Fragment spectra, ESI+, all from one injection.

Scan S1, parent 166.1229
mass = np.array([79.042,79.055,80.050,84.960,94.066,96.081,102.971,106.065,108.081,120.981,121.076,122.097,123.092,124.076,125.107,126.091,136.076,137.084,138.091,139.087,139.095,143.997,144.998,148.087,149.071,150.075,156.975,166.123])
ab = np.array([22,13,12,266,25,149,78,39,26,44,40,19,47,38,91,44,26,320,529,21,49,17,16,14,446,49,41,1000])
label = ["","","","","C6H8N+","C6H10N+","","C7H8N+","C7H10N+","","","","","C7H10NO+","","C7H12NO+","C8H10NO+","","C8H12NO+","","","","","","","","","C10H16NO+ (precursor)"]
Result: Composition C10H16NO+; not identified further. Retention time: 0.3 min.

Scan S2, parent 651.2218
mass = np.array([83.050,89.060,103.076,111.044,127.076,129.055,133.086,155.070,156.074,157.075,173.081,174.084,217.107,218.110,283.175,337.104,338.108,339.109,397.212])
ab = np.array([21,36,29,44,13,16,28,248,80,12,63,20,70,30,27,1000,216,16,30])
label = ["","","","C6H7O2+","","","","","","","","","","","","","","",""]
Result: Composition C36H36NaO10+; not identified further. Retention time: 5.7 min.

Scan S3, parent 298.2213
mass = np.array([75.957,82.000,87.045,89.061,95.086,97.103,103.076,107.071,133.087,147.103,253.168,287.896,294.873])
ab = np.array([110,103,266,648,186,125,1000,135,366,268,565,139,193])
label = ["","","C4H7O2+","C4H9O2+","C7H11+","C7H13+","C5H11O2+","C4H11O3+","","C7H15O3+","C11H25O6+","",""]
Result: C13H32NO6+; most likely C13H28O6 as [M+NH4]+. No structure assigned. Retention time: 0.2 min.

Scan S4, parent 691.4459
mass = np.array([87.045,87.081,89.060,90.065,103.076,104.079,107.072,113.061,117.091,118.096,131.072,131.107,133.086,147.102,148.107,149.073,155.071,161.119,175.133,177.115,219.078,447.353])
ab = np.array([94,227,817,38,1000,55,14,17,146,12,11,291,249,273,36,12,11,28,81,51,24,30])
label = ["C4H7O2+","C5H11O+","C4H9O2+","","C5H11O2+","","","","C6H13O2+","","","C7H15O2+","","C7H15O3+","","","","","C9H19O3+","C8H17O4+","",""]
Result: Composition C32H67O15+; not identified further. Another ion of the same compound would help confirm this. Retention time: 3.9 min.

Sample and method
Sample origin: Homo sapiens
Acquired on: Q Exactive
Study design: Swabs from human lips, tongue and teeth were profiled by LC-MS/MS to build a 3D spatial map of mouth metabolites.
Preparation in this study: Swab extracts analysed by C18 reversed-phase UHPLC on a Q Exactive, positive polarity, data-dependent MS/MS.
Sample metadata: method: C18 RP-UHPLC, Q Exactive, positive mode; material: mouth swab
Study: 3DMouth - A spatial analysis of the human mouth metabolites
